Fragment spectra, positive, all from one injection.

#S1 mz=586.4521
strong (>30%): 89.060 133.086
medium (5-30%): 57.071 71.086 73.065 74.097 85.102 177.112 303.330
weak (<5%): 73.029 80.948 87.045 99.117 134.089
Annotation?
The ion is C29H64NO10+. Likely class: Organooxygen compounds. Confidence 1.00. Retention 32.4 min.
Fragment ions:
  57.071: C4H9+
  71.086: C5H11+
  73.065: C4H9O+
  85.102: C6H13+
  87.045: C4H7O2+
  89.060: C4H9O2+
  133.086: C6H13O3+
  177.112: C8H17O4+

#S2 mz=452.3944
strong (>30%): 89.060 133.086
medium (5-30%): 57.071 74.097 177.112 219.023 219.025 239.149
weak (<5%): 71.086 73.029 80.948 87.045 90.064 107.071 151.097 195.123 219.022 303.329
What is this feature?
The ion is C24H54NO6+. Likely class: Organooxygen compounds. Confidence 1.00. Retention 31.7 min.
Fragment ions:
  57.071: C4H9+
  73.029: C3H5O2+
  151.097: C6H15O4+
  239.149: C10H23O6+

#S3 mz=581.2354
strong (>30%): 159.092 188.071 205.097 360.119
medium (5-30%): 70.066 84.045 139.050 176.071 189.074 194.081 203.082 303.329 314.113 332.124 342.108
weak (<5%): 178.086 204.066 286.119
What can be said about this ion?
C28H33N6O8+; most likely C28H29N5O8 as [M+NH4]+. No structure assigned. Confidence 0.95. Retention 14.8 min.
Fragment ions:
  70.066: C4H8N+
  84.045: C4H6NO+
  139.050: C6H7N2O2+
  159.092: C10H11N2+
  176.071: C10H10NO2+
  178.086: C10H12NO2+
  188.071: C11H10NO2+
  194.081: C10H12NO3+
  203.082: C11H11N2O2+
  204.066: C11H10NO3+
  205.097: C11H13N2O2+
  286.119: C15H16N3O3+
  314.113: C16H16N3O4+
  342.108: C17H16N3O5+

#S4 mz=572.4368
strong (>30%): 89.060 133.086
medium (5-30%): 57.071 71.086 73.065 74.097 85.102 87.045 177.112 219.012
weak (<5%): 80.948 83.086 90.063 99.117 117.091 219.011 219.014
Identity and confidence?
The ion is C28H62NO10+. Confidence 1.00. Retention 31.3 min.
Fragment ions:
  57.071: C4H9+
  71.086: C5H11+
  73.065: C4H9O+
  85.102: C6H13+
  87.045: C4H7O2+
  89.060: C4H9O2+
  133.086: C6H13O3+
  177.112: C8H17O4+

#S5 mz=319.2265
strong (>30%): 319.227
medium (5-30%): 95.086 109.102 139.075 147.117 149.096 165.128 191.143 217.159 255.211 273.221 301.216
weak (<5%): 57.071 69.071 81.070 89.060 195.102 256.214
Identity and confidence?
C20H31O3+; most likely C20H30O3 as [M+H]+. No structure assigned. Confidence 0.93. Retention 31.5 min.
Fragment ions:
  57.071: C4H9+
  69.071: C5H9+
  81.070: C6H9+
  95.086: C7H11+
  109.102: C8H13+
  139.075: C8H11O2+
  147.117: C11H15+
  149.096: C10H13O+
  165.128: C11H17O+
  191.143: C13H19O+
  195.102: C11H15O3+
  217.159: C15H21O+
  255.211: C19H27+
  273.221: C19H29O+
  301.216: C20H29O2+
  319.227: C20H31O3+ (precursor)

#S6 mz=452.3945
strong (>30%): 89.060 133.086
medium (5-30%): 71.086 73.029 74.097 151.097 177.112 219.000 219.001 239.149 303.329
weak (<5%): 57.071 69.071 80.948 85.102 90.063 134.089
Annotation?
The ion is C24H54NO6+. Likely class: Organooxygen compounds. Confidence 1.00. Retention 31.1 min.
Fragment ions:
  57.071: C4H9+
  71.086: C5H11+
  73.029: C3H5O2+
  151.097: C6H15O4+
  239.149: C10H23O6+

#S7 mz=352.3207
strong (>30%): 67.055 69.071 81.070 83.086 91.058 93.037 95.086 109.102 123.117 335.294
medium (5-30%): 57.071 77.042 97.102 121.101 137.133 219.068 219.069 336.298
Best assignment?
C22H42NO2+; most likely C22H38O2 as [M+NH4]+. No structure assigned. Confidence 0.77. Retention 35.9 min.
Fragment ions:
  57.071: C4H9+
  67.055: C5H7+
  69.071: C5H9+
  81.070: C6H9+
  83.086: C6H11+
  95.086: C7H11+
  97.102: C7H13+
  109.102: C8H13+
  121.101: C9H13+
  123.117: C9H15+
  137.133: C10H17+
  335.294: C22H39O2+

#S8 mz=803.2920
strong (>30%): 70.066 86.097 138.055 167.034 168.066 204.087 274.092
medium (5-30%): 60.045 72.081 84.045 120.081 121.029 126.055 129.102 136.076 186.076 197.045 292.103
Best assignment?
The ion is C31H51N2O22+. Likely class: Organooxygen compounds. Confidence 1.00. Retention 23.1 min.
Fragment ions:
  60.045: C2H6NO+
  70.066: C4H8N+
  72.081: C4H10N+
  84.045: C4H6NO+
  86.097: C5H12N+
  120.081: C8H10N+
  121.029: C7H5O2+
  126.055: C6H8NO2+
  129.102: C6H13N2O+
  136.076: C8H10NO+
  138.055: C7H8NO2+
  167.034: C8H7O4+
  168.066: C8H10NO3+
  186.076: C8H12NO4+
  197.045: C9H9O5+
  204.087: C8H14NO5+
  274.092: C11H16NO7+
  292.103: C11H18NO8+

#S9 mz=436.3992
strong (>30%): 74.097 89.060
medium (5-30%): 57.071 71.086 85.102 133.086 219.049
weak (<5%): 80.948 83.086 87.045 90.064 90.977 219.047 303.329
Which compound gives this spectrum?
The ion is C24H54NO5+. Confidence 0.99. Retention 33.9 min.
Fragment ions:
  57.071: C4H9+
  71.086: C5H11+
  85.102: C6H13+

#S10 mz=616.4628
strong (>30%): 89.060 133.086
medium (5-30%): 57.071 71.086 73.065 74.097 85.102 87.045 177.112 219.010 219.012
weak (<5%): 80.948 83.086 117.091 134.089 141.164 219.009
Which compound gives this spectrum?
The ion is C30H66NO11+. Confidence 0.99. Retention 31.3 min.
Fragment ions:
  57.071: C4H9+
  71.086: C5H11+
  73.065: C4H9O+
  85.102: C6H13+
  87.045: C4H7O2+
  89.060: C4H9O2+
  117.091: C6H13O2+
  133.086: C6H13O3+
  177.112: C8H17O4+

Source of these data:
Sample origin: Vipera
Mass spectrometer: Q Exactive HF
Study design: Top-down proteomics of venoms from twelve Turkish viper species. Each venom was analysed native and after reduction with TCEP to characterise venom proteoforms including disulfide-bonded ones.
Preparation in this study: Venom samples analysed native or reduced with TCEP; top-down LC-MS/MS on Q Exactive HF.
Material: venom
Treatment: reduced with TCEP
Study: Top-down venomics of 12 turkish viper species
